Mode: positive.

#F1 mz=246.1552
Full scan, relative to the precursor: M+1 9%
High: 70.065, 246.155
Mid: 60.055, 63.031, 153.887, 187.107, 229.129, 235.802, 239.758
Likely formula C9H19N5O3 ([M+H]+, ion C9H20N5O3+). Class: Carboxylic acids and derivatives. It comes off at 629 s. Collision energy 35.
Chance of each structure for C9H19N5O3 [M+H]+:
- Arginylalanine, CC(NC(=O)C(N)CCCNC(=N)N)C(=O)O: 0.10
- none of these: 0.90
Annotated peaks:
- 70.065: C4H8N+
- 187.107: C8H15N2O3+
- 229.129: C9H17N4O3+
- 246.155: C9H20N5O3+ (precursor)

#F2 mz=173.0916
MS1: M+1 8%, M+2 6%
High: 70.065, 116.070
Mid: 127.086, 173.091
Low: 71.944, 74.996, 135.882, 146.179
Composition C7H13N2O3+; not identified further. Class: Carboxylic acids and derivatives. Possibly formed in the source. It comes off at 616 s. Collision energy 35.
Annotated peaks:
- 70.065: C4H8N+
- 116.070: C5H10NO2+
- 127.086: C6H11N2O+
- 173.091: C7H13N2O3+ (precursor)

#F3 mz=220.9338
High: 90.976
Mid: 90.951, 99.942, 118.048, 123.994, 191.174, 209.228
No confident match or formula. It comes off at 655 s. Collision energy 35.

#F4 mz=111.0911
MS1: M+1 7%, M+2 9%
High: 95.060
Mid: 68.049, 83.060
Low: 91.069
Composition C6H11N2+; not identified further. It comes off at 645 s. Collision energy 35.
Annotated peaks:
- 68.049: C4H6N+
- 83.060: C4H7N2+
- 95.060: C5H7N2+

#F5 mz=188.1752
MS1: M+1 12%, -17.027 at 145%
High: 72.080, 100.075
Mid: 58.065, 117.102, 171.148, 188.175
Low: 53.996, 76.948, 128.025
Putatively N1-Acetylspermidine (C9H21N3O, [M+H]+): CC(=O)NCCCNCCCCN Stereochemistry is not determined. (Organic acids and derivatives / Carboximidic acids and derivatives). It comes off at 651 s. Collision energy 35.
Annotated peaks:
- 58.065: C3H8N+
- 72.080: C4H10N+ (piece *CCCCN)
- 100.075: C5H10NO+ (piece *CCCNC(C)=O)
- 117.102: C5H13N2O+ (piece *NCCCNC(C)=O)
- 171.148: C9H19N2O+
- 188.175: C9H22N3O+ (precursor)

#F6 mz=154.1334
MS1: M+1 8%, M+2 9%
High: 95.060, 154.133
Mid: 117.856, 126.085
Composition C8H16N3+; not identified further. Possibly formed in the source. It comes off at 644 s. Collision energy 35.
Annotated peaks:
- 95.060: C5H7N2+
- 154.133: C8H16N3+ (precursor)

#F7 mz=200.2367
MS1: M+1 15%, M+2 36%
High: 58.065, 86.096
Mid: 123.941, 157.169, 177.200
Composition C13H30N+; not identified further. Class: Organonitrogen compounds. It comes off at 706 s. Collision energy 35.
Chance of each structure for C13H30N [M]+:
- diethyl-methyl-octylazanium, CCCCCCCC[N+](C)(CC)CC: 0.10
- triethyl(heptyl)azanium, CCCCCCC[N+](CC)(CC)CC: 0.04
- none of these: 0.86
Annotated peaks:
- 58.065: C3H8N+
- 86.096: C5H12N+

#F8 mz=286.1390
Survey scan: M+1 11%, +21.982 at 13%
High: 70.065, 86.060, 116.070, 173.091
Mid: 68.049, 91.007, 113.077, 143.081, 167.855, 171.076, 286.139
Composition C12H20N3O5+; not identified further. Class: Carboxylic acids and derivatives. It comes off at 620 s. Collision energy 35.
Annotated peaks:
- 68.049: C4H6N+
- 70.065: C4H8N+
- 86.060: C4H8NO+
- 116.070: C5H10NO2+
- 143.081: C6H11N2O2+
- 171.076: C7H11N2O3+
- 173.091: C7H13N2O3+
- 286.139: C12H20N3O5+ (precursor)

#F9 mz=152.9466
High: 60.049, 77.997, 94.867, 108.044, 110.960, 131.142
Unknown. It comes off at 700 s. Collision energy 35.

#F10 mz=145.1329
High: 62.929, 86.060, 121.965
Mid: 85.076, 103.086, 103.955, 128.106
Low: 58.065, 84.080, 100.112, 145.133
Likely formula C7H16N2O ([M+H]+, ion C7H17N2O+). It comes off at 604 s. Collision energy 35.
Annotated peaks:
- 85.076: C4H9N2+
- 86.060: C4H8NO+
- 103.086: C4H11N2O+
- 128.106: C7H14NO+
- 145.133: C7H17N2O+ (precursor)

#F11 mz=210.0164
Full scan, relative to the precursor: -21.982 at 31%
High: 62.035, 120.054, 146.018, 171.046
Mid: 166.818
Unassigned. It comes off at 644 s. Collision energy 35.

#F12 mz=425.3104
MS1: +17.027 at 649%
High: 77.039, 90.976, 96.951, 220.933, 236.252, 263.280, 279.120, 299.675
Not annotated. It comes off at 699 s. Collision energy 35.

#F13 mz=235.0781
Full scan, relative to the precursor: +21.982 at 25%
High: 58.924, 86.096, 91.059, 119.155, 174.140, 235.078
No confident match or formula. It comes off at 608 s. Collision energy 35.

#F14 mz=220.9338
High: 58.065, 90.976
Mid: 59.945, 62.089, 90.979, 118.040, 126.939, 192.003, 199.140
Not annotated. It comes off at 669 s. Collision energy 35.

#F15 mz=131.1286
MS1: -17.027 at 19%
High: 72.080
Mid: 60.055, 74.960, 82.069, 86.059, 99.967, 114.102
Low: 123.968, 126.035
Best structure, with high confidence: Agmatine, N=C(N)NCCCCN (C5H14N4, [M+H]+). Class: Organonitrogen compounds. It comes off at 658 s. Collision energy 35.
Chance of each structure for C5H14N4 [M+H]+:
- Agmatine, N=C(N)NCCCCN: 0.92
- none of these: 0.08
Annotated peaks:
- 72.080: C4H10N+ (piece *CCCCN)
- 114.102: C5H12N3+

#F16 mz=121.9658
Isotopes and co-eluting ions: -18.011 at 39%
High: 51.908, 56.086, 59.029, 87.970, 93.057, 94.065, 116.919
No annotation. It comes off at 668 s. Collision energy 35.

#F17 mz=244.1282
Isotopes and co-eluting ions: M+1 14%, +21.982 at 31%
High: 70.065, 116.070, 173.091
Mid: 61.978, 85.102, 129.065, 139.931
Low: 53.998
Composition C10H18N3O4+; not identified further. It comes off at 610 s. Collision energy 35.
Annotated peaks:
- 70.065: C4H8N+
- 116.070: C5H10NO2+
- 129.065: C5H9N2O2+
- 173.091: C7H13N2O3+

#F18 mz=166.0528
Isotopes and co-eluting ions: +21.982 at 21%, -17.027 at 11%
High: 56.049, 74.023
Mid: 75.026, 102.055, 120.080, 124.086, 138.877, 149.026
[M+H]+, C5H11NO3S, CS(=O)CCC(N)C(=O)O, Methionine sulfoxide [level 2] Stereochemistry is not determined. Compound class: Organic acids and derivatives / Carboxylic acids and derivatives. It comes off at 642 s. Collision energy 35.
Annotated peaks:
- 56.049: C3H6N+
- 74.023: C2H4NO2+
- 102.055: C4H8NO2+ (piece *CCC(N)C(=O)O)
- 149.026: C5H9O3S+

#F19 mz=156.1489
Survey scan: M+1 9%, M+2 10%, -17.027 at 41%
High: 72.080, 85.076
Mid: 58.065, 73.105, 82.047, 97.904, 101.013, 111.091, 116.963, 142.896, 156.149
Likely formula C8H17N3 ([M+H]+, ion C8H18N3+). It comes off at 627 s. Collision energy 35.
Annotated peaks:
- 58.065: C3H8N+
- 72.080: C4H10N+
- 85.076: C4H9N2+
- 111.091: C6H11N2+
- 156.149: C8H18N3+ (precursor)

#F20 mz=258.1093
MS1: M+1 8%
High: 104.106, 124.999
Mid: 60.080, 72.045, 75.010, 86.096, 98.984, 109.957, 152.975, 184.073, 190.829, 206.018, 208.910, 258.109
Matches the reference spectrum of Glycero-3-phosphocholine. Formula C8H20NO6P, ion [M+H]+, structure C[N+](C)(C)CCOP(=O)([O-])OCC(O)CO. Class: Glycerophospholipids. It comes off at 638 s. Collision energy 35.
Annotated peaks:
- 60.080: C3H10N+
- 86.096: C5H12N+
- 98.984: H4O4P+
- 104.106: C5H14NO+
- 124.999: C2H6O4P+
- 184.073: C5H15NO4P+
- 258.109: C8H21NO6P+ (precursor)

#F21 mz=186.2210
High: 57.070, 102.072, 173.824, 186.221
Composition C12H28N+; not identified further. Class: Organonitrogen compounds. It comes off at 651 s. Collision energy 35.
Annotated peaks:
- 57.070: C4H9+
- 186.221: C12H28N+ (precursor)

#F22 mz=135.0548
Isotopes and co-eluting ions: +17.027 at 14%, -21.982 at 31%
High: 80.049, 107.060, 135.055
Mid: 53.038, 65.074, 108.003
Composition C7H7N2O+; not identified further. It comes off at 701 s. Collision energy 35.
Chance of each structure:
- 3,5-diaminobenzoic acid, Nc1cc(N)cc(C(=O)O)c1 as [M+H-H2O]+: 0.07
- 3-(1-methylimidazol-4-yl)prop-2-ynal, Cn1cnc(C#CC=O)c1 as [M+H]+: 0.05
- 2,7-dihydropyrrolo[2,3-b]pyridin-4-one, O=c1cc[nH]c2c1=CCN=2 as [M+H]+: 0.05
- 5-methyl-6-oxo-1H-pyridine-2-carbonitrile, Cc1ccc(C#N)[nH]c1=O as [M+H]+: 0.04
- none of these: 0.79
Annotated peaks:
- 53.038: C4H5+
- 80.049: C5H6N+
- 107.060: C6H7N2+
- 135.055: C7H7N2O+ (precursor)

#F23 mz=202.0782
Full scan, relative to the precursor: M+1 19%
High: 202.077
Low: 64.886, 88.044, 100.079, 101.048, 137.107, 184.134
Not annotated. It comes off at 638 s. Collision energy 35.

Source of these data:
Organism: Homo sapiens
Instrument: Obitrap ID-X Tribrid
Sample metadata: method: HILIC, positive ESI, metabolomics; clinical group: deceased body donor; decomposition stage: Skeletonised; material: tibial bone; time: 872 days post-mortem
Dataset: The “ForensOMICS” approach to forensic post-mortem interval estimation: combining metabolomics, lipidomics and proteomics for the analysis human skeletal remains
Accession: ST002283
